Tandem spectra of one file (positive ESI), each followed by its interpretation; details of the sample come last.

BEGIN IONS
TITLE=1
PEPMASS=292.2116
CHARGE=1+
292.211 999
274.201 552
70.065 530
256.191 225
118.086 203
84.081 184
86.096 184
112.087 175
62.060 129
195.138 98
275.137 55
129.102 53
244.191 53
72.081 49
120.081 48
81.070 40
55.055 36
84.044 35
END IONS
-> Ion C14H30NO5+, likely [M+H]+ of C14H29NO5; structure open. tR 2.3 min.
Peaks: 55.055 C4H7+ | 62.060 C2H8NO+ | 70.065 C4H8N+ | 72.081 C4H10N+ | 81.070 C6H9+ | 84.044 C4H6NO+ | 84.081 C5H10N+ | 86.096 C5H12N+ | 118.086 C5H12NO2+ | 120.081 C8H10N+ | 195.138 C12H19O2+ (loss of C2H11NO3) | 244.191 C13H26NO3+ (loss of CH4O2) | 256.191 C14H26NO3+ (loss of 2 H2O) | 274.201 C14H28NO4+ (loss of H2O) | 292.211 C14H30NO5+ precursor

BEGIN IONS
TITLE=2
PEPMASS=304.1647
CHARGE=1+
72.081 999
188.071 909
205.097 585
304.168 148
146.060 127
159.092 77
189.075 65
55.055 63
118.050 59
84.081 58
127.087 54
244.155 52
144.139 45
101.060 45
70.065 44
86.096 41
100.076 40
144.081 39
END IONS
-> Neutral formula C16H21N3O3 ([M+H]+); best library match Val-trp, SMILES CC(C)C(N)C(=O)NC(Cc1c[nH]c2ccccc12)C(=O)O. tR 2.4 min.
Peaks: 55.055 C4H7+ | 70.065 C4H8N+ | 72.081 C4H10N+ valine immonium | 84.081 C5H10N+ | 86.096 C5H12N+ | 127.087 C6H11N2O+ | 144.081 C10H10N+ | 146.060 C9H8NO+ | 159.092 C10H11N2+ tryptophan immonium | 188.071 C11H10NO2+ (piece *C(Cc1c[nH]c2ccccc12)C(=O)O) | 205.097 C11H13N2O2+ (piece *NC(Cc1c[nH]c2ccccc12)C(=O)O) | 304.168 C16H22N3O3+ precursor

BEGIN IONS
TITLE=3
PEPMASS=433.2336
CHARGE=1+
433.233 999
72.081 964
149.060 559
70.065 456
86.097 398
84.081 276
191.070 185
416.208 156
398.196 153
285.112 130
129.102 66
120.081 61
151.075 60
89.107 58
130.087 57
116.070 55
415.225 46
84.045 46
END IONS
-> Composition C23H33N2O6+; not identified further. tR 2.4 min.
Peaks: 70.065 C4H8N+ | 72.081 C4H10N+ | 84.045 C4H6NO+ | 84.081 C5H10N+ | 86.097 C5H12N+ | 89.107 C4H13N2+ | 116.070 C5H10NO2+ | 120.081 C8H10N+ | 129.102 C6H13N2O+ | 130.087 C6H12NO2+ | 149.060 C9H9O2+ | 151.075 C9H11O2+ | 191.070 C11H11O3+ | 285.112 C17H17O4+ | 398.196 C23H28NO5+ (loss of H2O + NH3) | 415.225 C23H31N2O5+ (loss of H2O) | 416.208 C23H30NO6+ (loss of NH3) | 433.233 C23H33N2O6+ precursor

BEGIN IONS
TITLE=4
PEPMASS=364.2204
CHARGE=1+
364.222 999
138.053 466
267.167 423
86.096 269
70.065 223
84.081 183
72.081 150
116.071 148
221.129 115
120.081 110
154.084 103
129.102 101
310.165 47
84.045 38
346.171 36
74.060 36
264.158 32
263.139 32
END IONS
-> Ion C17H31N3NaO4+, likely [M+Na]+ of C17H31N3O4; structure open. tR 2.4 min.
Structure candidates for C17H31N3O4 [M+Na]+, most likely first: 0.06 Ile-Leu-Pro, CCC(C)C(N)C(=O)NC(CC(C)C)C(=O)N1CCCC1C(=O)O | 0.05 Ile-Ile-Pro, CCC(C)C(N)C(=O)NC(C(=O)N1CCCC1C(=O)O)C(C)CC | 0.89 something else
Peaks: 70.065 C4H8N+ | 72.081 C4H10N+ | 74.060 C3H8NO+ | 84.045 C4H6NO+ | 84.081 C5H10N+ | 86.096 C5H12N+ | 116.071 C5H10NO2+ | 120.081 C8H10N+ | 129.102 C6H13N2O+ | 138.053 C5H9NNaO2+ | 154.084 C6H13NNaO2+ | 221.129 C12H17N2O2+ | 263.139 C14H19N2O3+ | 264.158 C15H22NO3+ | 267.167 C12H24N2NaO3+ (loss of C5H7NO) | 364.222 C17H31N3NaO4+ precursor

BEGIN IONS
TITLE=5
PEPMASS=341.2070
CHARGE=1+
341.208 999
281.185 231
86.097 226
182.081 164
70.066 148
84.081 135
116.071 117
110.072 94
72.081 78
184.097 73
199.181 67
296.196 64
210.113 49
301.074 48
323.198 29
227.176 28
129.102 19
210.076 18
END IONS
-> Formula only (level 4): C17H28N2O5, [M+H]+. tR 2.4 min.
Peaks: 70.066 C4H8N+ | 72.081 C4H10N+ | 84.081 C5H10N+ | 86.097 C5H12N+ | 116.071 C5H10NO2+ | 129.102 C6H13N2O+ | 182.081 C9H12NO3+ | 184.097 C9H14NO3+ | 199.181 C11H23N2O+ | 210.076 C10H12NO4+ | 210.113 C11H16NO3+ | 227.176 C12H23N2O2+ | 281.185 C15H25N2O3+ (loss of C2H4O2) | 323.198 C17H27N2O4+ (loss of H2O) | 341.208 C17H29N2O5+ precursor

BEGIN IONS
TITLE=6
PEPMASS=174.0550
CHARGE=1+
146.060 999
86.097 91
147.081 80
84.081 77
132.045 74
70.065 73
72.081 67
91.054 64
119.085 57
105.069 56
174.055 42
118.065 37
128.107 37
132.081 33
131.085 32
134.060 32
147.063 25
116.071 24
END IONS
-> Composition C10H8NO2+; not identified further. tR 2.4 min.
Structure candidates, most likely first: 0.26 (2-oxo-2,3-dihydro-1H-indol-3-yl)acetic acid, O=C(O)CC1C(O)=Nc2ccccc21 as [M+H-H2O]+ | 0.04 N-Phenylmaleimide, O=C1C=CC(=O)N1c1ccccc1 as [M+H]+ | 0.70 something else
Peaks: 91.054 C7H7+ (loss of C3HNO2) | 132.045 C8H6NO+ (loss of C2H2O) | 146.060 C9H8NO+ (loss of CO) | 174.055 C10H8NO2+ precursor

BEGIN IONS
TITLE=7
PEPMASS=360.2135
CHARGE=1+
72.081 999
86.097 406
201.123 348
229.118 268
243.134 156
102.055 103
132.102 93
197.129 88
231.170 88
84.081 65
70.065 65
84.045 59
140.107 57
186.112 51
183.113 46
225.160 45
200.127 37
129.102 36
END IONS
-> Ion C16H30N3O6+, likely [M+H]+ of C16H29N3O6; structure open. tR 2.4 min.
Peaks: 70.065 C4H8N+ | 72.081 C4H10N+ | 84.045 C4H6NO+ | 84.081 C5H10N+ | 86.097 C5H12N+ | 102.055 C4H8NO2+ | 132.102 C6H14NO2+ | 140.107 C8H14NO+ | 183.113 C9H15N2O2+ | 186.112 C9H16NO3+ | 197.129 C10H17N2O2+ | 201.123 C9H17N2O3+ | 225.160 C12H21N2O2+ | 229.118 C10H17N2O4+ | 231.170 C11H23N2O3+ | 243.134 C11H19N2O4+

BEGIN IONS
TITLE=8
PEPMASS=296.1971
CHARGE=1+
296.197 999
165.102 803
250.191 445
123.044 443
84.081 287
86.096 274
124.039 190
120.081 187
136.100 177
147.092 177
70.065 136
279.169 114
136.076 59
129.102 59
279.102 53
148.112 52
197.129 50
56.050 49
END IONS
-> Composition C15H26N3O3+; not identified further. tR 2.4 min.
Peaks: 56.050 C3H6N+ | 70.065 C4H8N+ | 84.081 C5H10N+ | 86.096 C5H12N+ | 120.081 C8H10N+ | 123.044 C7H7O2+ | 124.039 C6H6NO2+ | 129.102 C6H13N2O+ | 136.076 C8H10NO+ | 136.100 C8H12N2+• | 147.092 C9H11N2+ | 148.112 C10H14N+ | 165.102 C9H13N2O+ | 197.129 C10H17N2O2+ (loss of C5H9NO) | 250.191 C14H24N3O+ (loss of CH2O2) | 296.197 C15H26N3O3+ precursor

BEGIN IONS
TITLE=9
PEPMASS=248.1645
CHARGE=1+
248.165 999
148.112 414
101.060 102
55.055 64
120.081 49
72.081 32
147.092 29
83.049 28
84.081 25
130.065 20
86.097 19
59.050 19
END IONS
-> Composition C15H22NO2+; not identified further. tR 2.4 min.
Peaks: 55.055 C4H7+ | 59.050 C3H7O+ | 72.081 C4H10N+ | 83.049 C5H7O+ | 84.081 C5H10N+ | 86.097 C5H12N+ | 101.060 C5H9O2+ | 120.081 C8H10N+ | 130.065 C9H8N+ | 148.112 C10H14N+ | 248.165 C15H22NO2+ precursor

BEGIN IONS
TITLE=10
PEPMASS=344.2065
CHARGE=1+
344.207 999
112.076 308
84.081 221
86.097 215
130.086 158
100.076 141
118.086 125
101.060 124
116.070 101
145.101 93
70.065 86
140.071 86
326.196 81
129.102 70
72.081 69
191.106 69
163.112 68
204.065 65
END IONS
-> Best ion formula, uncertain: C17H30NO6+. Another ion of the same compound would help confirm this. tR 2.5 min.
Peaks: 70.065 C4H8N+ | 72.081 C4H10N+ | 84.081 C5H10N+ | 86.097 C5H12N+ | 100.076 C5H10NO+ | 101.060 C5H9O2+ | 112.076 C6H10NO+ | 116.070 C5H10NO2+ | 118.086 C5H12NO2+ | 130.086 C6H12NO2+ | 140.071 C7H10NO2+ | 145.101 C11H13+ | 163.112 C11H15O+ | 326.196 C17H28NO5+ (loss of H2O) | 344.207 C17H30NO6+ precursor

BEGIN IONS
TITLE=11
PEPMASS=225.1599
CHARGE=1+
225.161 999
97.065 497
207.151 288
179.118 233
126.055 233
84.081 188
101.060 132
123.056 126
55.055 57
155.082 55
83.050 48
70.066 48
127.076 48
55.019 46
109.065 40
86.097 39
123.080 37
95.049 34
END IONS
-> Composition C12H21N2O2+; not identified further. tR 2.5 min.
Peaks: 55.019 C3H3O+ | 55.055 C4H7+ | 70.066 C4H8N+ | 83.050 C5H7O+ | 84.081 C5H10N+ | 86.097 C5H12N+ | 95.049 C6H7O+ | 97.065 C6H9O+ | 101.060 C5H9O2+ | 109.065 C7H9O+ | 123.056 C6H7N2O+ | 123.080 C8H11O+ | 126.055 C6H8NO2+ (loss of C6H13N) | 127.076 C7H11O2+ (loss of C5H10N2) | 155.082 C7H11N2O2+ (loss of C5H10) | 179.118 C10H15N2O+ (loss of C2H6O) | 225.161 C12H21N2O2+ precursor

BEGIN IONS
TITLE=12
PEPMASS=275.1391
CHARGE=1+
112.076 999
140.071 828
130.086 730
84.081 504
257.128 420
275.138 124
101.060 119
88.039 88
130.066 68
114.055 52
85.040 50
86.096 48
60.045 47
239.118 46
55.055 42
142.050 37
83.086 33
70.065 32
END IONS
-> Composition C15H19N2O3+; not identified further. tR 2.5 min.
Peaks: 55.055 C4H7+ | 60.045 C2H6NO+ | 84.081 C5H10N+ | 85.040 C3H5N2O+ | 86.096 C5H12N+ | 88.039 C3H6NO2+ | 101.060 C5H9O2+ | 112.076 C6H10NO+ | 114.055 C5H8NO2+ | 130.066 C9H8N+ | 130.086 C6H12NO2+ | 140.071 C7H10NO2+ | 239.118 C15H15N2O+ (loss of 2 H2O) | 257.128 C15H17N2O2+ (loss of H2O) | 275.138 C15H19N2O3+ precursor

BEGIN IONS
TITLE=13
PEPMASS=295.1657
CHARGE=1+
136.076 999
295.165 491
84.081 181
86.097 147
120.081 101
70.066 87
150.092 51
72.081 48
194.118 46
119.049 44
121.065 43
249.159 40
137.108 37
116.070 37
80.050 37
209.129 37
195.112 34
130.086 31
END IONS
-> [M+H]+ of C15H22N2O4: H-Tyr-Ile-OH, CCC(C)C(NC(=O)C(N)Cc1ccc(O)cc1)C(=O)O, or an isomer much like it. tR 2.5 min.
Structure candidates for C15H22N2O4 [M+H]+, most likely first: 0.08 H-Tyr-Ile-OH, CCC(C)C(NC(=O)C(N)Cc1ccc(O)cc1)C(=O)O | 0.08 H-Tyr-Leu-OH, CC(C)CC(NC(=O)C(N)Cc1ccc(O)cc1)C(=O)O | 0.84 something else
Peaks: 70.066 C4H8N+ | 72.081 C4H10N+ | 84.081 C5H10N+ | 86.097 C5H12N+ | 119.049 C8H7O+ | 120.081 C8H10N+ | 121.065 C8H9O+ | 136.076 C8H10NO+ | 150.092 C9H12NO+ | 194.118 C11H16NO2+ | 249.159 C14H21N2O2+ (loss of CH2O2) | 295.165 C15H23N2O4+ precursor

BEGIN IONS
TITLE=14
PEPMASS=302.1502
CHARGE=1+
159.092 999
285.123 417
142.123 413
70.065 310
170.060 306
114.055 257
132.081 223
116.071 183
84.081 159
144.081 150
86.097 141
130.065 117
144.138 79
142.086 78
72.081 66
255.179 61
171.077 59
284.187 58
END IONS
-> Composition C16H20N3O3+; not identified further. tR 2.5 min.
Peaks: 70.065 C4H8N+ | 72.081 C4H10N+ | 84.081 C5H10N+ | 86.097 C5H12N+ | 114.055 C5H8NO2+ | 116.071 C5H10NO2+ | 130.065 C9H8N+ | 132.081 C9H10N+ | 142.086 C7H12NO2+ | 142.123 C8H16NO+ | 144.081 C10H10N+ | 159.092 C10H11N2+ | 170.060 C11H8NO+ | 171.077 C7H11N2O3+ | 285.123 C16H17N2O3+ (loss of NH3)

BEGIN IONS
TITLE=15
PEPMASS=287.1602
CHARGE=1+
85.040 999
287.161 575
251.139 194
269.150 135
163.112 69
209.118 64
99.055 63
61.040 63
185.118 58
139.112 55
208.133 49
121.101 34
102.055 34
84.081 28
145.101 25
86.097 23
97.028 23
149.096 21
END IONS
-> Best ion formula, uncertain: C13H23N2O5+. tR 2.6 min.
Peaks: 85.040 C3H5N2O+ | 99.055 C4H7N2O+ | 139.112 C9H15O+ | 163.112 C11H15O+ | 185.118 C10H17O3+ | 208.133 C12H18NO2+ (loss of CH5NO3) | 209.118 C12H17O3+ (loss of CH6N2O2) | 251.139 C13H19N2O3+ (loss of 2 H2O) | 269.150 C13H21N2O4+ (loss of H2O) | 287.161 C13H23N2O5+ precursor

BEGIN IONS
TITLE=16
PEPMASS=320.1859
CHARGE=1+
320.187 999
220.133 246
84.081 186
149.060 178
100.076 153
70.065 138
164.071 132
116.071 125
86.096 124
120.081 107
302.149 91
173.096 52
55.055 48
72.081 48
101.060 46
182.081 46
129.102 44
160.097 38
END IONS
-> Composition C18H26NO4+; not identified further. tR 2.6 min.
Peaks: 55.055 C4H7+ | 70.065 C4H8N+ | 72.081 C4H10N+ | 84.081 C5H10N+ | 86.096 C5H12N+ | 100.076 C5H10NO+ | 101.060 C5H9O2+ | 116.071 C5H10NO2+ | 120.081 C8H10N+ | 149.060 C9H9O2+ | 160.097 C7H14NO3+ | 164.071 C9H10NO2+ | 173.096 C12H13O+ | 182.081 C9H12NO3+ | 220.133 C13H18NO2+ | 320.187 C18H26NO4+ precursor

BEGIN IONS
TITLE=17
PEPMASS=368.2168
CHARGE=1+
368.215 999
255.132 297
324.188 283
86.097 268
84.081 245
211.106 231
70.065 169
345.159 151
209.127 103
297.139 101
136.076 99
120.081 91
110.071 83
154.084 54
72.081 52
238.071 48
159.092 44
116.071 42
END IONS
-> Ion C16H31N3NaO5+, likely [M+Na]+ of C16H31N3O5; structure open. tR 2.6 min.
Peaks: 70.065 C4H8N+ | 72.081 C4H10N+ | 84.081 C5H10N+ | 86.097 C5H12N+ | 110.071 C5H8N3+ | 116.071 C5H10NO2+ | 120.081 C8H10N+ | 136.076 C8H10NO+ | 154.084 C6H13NNaO2+ | 159.092 C10H11N2+ | 211.106 C8H16N2NaO3+ | 255.132 C10H20N2NaO4+ | 324.188 C14H27N3NaO4+ (loss of C2H4O) | 368.215 C16H31N3NaO5+ precursor

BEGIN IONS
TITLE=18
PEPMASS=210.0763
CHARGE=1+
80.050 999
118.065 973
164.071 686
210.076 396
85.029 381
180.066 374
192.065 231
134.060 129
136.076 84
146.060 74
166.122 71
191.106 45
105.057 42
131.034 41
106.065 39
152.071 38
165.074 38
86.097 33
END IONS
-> Composition C10H12NO4+; not identified further. tR 2.6 min.
Peaks: 80.050 C5H6N+ | 85.029 C4H5O2+ | 118.065 C8H8N+ (loss of C2H4O4) | 131.034 C5H7O4+ (loss of C5H5N) | 134.060 C8H8NO+ (loss of C2H4O3) | 136.076 C8H10NO+ (loss of C2H2O3) | 146.060 C9H8NO+ (loss of CH2O2 + H2O) | 164.071 C9H10NO2+ (loss of CH2O2) | 180.066 C9H10NO3+ (loss of CH2O) | 192.065 C10H10NO3+ (loss of H2O) | 210.076 C10H12NO4+ precursor

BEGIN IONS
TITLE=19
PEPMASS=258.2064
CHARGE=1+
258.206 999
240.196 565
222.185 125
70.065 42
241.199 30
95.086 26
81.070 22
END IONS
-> Ion C14H28NO3+, likely [M+H]+ of C14H27NO3; structure open. tR 2.6 min.
Structure candidates for C14H27NO3 [M+H]+, most likely first: 0.21 CC1NC(CCCCCCCC(=O)O)CCC1O | 0.79 something else
Peaks: 70.065 C4H8N+ | 95.086 C7H11+ | 222.185 C14H24NO+ (loss of 2 H2O) | 240.196 C14H26NO2+ (loss of H2O) | 258.206 C14H28NO3+ precursor

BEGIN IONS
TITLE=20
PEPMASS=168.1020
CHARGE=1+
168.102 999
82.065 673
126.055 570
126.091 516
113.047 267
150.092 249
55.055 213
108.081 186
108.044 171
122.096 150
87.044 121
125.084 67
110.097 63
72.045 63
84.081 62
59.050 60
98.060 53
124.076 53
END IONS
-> Composition C9H14NO2+; not identified further. tR 2.6 min.
Peaks: 55.055 C4H7+ | 59.050 C3H7O+ | 72.045 C3H6NO+ (loss of C6H8O) | 82.065 C5H8N+ (loss of C4H6O2) | 84.081 C5H10N+ (loss of C4H4O2) | 87.044 C4H7O2+ (loss of C5H7N) | 98.060 C5H8NO+ (loss of C4H6O) | 108.044 C6H6NO+ (loss of C3H8O) | 108.081 C7H10N+ (loss of C2H4O2) | 110.097 C7H12N+ (loss of C2H2O2) | 122.096 C8H12N+ (loss of CH2O2) | 124.076 C7H10NO+ (loss of C2H4O) | 126.055 C6H8NO2+ (loss of C3H6) | 126.091 C7H12NO+ (loss of C2H2O) | 150.092 C9H12NO+ (loss of H2O) | 168.102 C9H14NO2+ precursor

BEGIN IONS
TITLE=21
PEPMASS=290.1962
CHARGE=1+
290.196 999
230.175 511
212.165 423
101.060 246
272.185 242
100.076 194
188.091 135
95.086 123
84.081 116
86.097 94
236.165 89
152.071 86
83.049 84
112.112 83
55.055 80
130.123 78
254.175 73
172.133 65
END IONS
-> Ion C14H28NO5+, likely [M+H]+ of C14H27NO5; structure open. tR 2.7 min.
Peaks: 55.055 C4H7+ | 83.049 C5H7O+ | 84.081 C5H10N+ | 86.097 C5H12N+ | 95.086 C7H11+ | 100.076 C5H10NO+ | 101.060 C5H9O2+ | 112.112 C7H14N+ | 130.123 C7H16NO+ | 152.071 C8H10NO2+ | 172.133 C9H18NO2+ | 188.091 C8H14NO4+ | 212.165 C12H22NO2+ (loss of C2H6O3) | 230.175 C12H24NO3+ (loss of C2H4O2) | 236.165 C14H22NO2+ (loss of 3 H2O) | 254.175 C14H24NO3+ (loss of 2 H2O) | 272.185 C14H26NO4+ (loss of H2O) | 290.196 C14H28NO5+ precursor

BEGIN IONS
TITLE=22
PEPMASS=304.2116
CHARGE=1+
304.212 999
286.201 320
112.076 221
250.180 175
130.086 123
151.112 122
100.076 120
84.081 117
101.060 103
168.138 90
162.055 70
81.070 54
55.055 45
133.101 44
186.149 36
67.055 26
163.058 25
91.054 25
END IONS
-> Ion C15H30NO5+, likely [M+H]+ of C15H29NO5; structure open. Class: Fatty Acyls. tR 2.7 min.
Structure candidates for C15H29NO5 [M+H]+, most likely first: 0.11 O=C(O)CCCCCCCC(O)CNCCCCC(=O)O (in silico) | 0.89 something else
Peaks: 55.055 C4H7+ | 67.055 C5H7+ | 81.070 C6H9+ | 84.081 C5H10N+ | 91.054 C7H7+ | 100.076 C5H10NO+ | 101.060 C5H9O2+ | 112.076 C6H10NO+ | 130.086 C6H12NO2+ | 133.101 C10H13+ | 151.112 C10H15O+ | 168.138 C10H18NO+ | 186.149 C10H20NO2+ | 250.180 C15H24NO2+ (loss of 3 H2O) | 286.201 C15H28NO4+ (loss of H2O) | 304.212 C15H30NO5+ precursor

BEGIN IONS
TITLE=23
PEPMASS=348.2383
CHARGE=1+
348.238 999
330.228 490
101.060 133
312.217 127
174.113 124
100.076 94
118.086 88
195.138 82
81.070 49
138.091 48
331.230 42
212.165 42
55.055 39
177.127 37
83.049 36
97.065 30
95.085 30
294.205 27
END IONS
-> Ion C17H34NO6+, likely [M+H]+ of C17H33NO6; structure open. Class: Fatty Acyls. tR 2.7 min.
Peaks: 55.055 C4H7+ | 81.070 C6H9+ | 83.049 C5H7O+ | 95.085 C7H11+ | 97.065 C6H9O+ | 100.076 C5H10NO+ | 101.060 C5H9O2+ | 118.086 C5H12NO2+ | 138.091 C8H12NO+ | 174.113 C8H16NO3+ | 177.127 C12H17O+ | 212.165 C12H22NO2+ | 294.205 C17H28NO3+ (loss of 3 H2O) | 312.217 C17H30NO4+ (loss of 2 H2O) | 330.228 C17H32NO5+ (loss of H2O) | 348.238 C17H34NO6+ precursor

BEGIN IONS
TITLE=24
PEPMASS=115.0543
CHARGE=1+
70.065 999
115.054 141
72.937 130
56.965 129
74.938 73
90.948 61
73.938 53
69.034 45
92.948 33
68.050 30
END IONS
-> No annotation. tR 2.7 min.

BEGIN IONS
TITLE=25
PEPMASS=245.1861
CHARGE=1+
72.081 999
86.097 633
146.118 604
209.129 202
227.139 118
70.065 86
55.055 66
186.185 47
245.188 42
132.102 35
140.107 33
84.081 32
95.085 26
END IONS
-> Ion C12H25N2O3+, likely [M+H]+ of C12H24N2O3; structure open. tR 2.7 min.
Peaks: 55.055 C4H7+ | 70.065 C4H8N+ | 72.081 C4H10N+ | 86.097 C5H12N+ | 146.118 C7H16NO2+ (loss of C5H9NO) | 186.185 C11H24NO+ (loss of CHNO2) | 245.188 C12H25N2O3+ precursor

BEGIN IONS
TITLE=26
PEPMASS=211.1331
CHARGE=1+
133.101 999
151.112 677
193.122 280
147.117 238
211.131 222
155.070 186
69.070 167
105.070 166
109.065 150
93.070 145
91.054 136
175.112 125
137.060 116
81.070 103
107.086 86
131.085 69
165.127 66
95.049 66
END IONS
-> [M+H]+, C12H18O3, CCC=CCC1C(=O)CCC1CC(=O)O, Jasmonic acid [level 2]. tR 2.7 min.
Peaks: 69.070 C5H9+ (piece *CC=CCC) | 81.070 C6H9+ | 91.054 C7H7+ | 93.070 C7H9+ | 95.049 C6H7O+ | 105.070 C8H9+ | 107.086 C8H11+ | 109.065 C7H9O+ | 131.085 C10H11+ (loss of C2H8O3) | 133.101 C10H13+ (loss of C2H6O3) | 137.060 C8H9O2+ (loss of C4H10O) | 147.117 C11H15+ (loss of CH2O2 + H2O) | 151.112 C10H15O+ (piece *C1CCC(=O)C1CC=CCC) | 155.070 C8H11O3+ (piece *CC1C(=O)CCC1CC(=O)O) | 165.127 C11H17O+ (loss of CH2O2) | 175.112 C12H15O+ (loss of 2 H2O) | 193.122 C12H17O2+ (loss of H2O) | 211.131 C12H19O3+ precursor

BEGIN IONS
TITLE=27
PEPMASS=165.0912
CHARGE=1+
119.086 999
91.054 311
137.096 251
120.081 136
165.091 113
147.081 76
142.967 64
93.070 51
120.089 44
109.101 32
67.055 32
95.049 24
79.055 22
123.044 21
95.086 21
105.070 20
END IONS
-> Level 4: C10H13O2+. tR 2.7 min.
Peaks: 91.054 C7H7+ (loss of C3H6O2) | 93.070 C7H9+ (loss of C3H4O2) | 119.086 C9H11+ (loss of CH2O2) | 137.096 C9H13O+ (loss of CO) | 147.081 C10H11O+ (loss of H2O) | 165.091 C10H13O2+ precursor

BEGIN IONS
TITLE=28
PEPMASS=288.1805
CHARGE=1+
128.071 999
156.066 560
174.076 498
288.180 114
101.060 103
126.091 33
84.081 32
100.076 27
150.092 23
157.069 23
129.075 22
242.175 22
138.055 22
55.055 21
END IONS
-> Ion C14H26NO5+, likely [M+H]+ of C14H25NO5; structure open. tR 2.7 min.
Peaks: 101.060 C5H9O2+ | 128.071 C6H10NO2+ | 156.066 C7H10NO3+ | 174.076 C7H12NO4+ | 288.180 C14H26NO5+ precursor

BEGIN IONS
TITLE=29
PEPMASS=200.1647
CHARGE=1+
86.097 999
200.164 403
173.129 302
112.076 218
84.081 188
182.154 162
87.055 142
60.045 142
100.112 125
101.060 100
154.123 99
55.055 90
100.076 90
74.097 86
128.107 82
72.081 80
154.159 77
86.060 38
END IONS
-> Composition C11H22NO2+; not identified further. tR 2.7 min.
Peaks: 55.055 C4H7+ | 60.045 C2H6NO+ | 72.081 C4H10N+ | 74.097 C4H12N+ | 84.081 C5H10N+ | 86.097 C5H12N+ | 100.076 C5H10NO+ | 100.112 C6H14N+ | 101.060 C5H9O2+ (loss of C6H13N) | 112.076 C6H10NO+ (loss of C5H12O) | 128.107 C7H14NO+ (loss of C4H8O) | 154.123 C9H16NO+ (loss of C2H6O) | 154.159 C10H20N+ (loss of CH2O2) | 182.154 C11H20NO+ (loss of H2O) | 200.164 C11H22NO2+ precursor

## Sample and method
Sample origin: Mus musculus
Acquired on: Q Exactive
Preparation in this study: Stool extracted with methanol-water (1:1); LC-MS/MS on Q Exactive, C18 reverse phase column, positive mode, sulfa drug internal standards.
Material: stool
Latitude and longitude as deposited: 42.06 N, 87.67 W
Treatment: MV
Extract: methanol-water (1:1)
Time: necropsy
Strain: C57BL/6N
Method: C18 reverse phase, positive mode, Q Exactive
Sleep: sleep deprivation
Study: ONR Primary - Stool
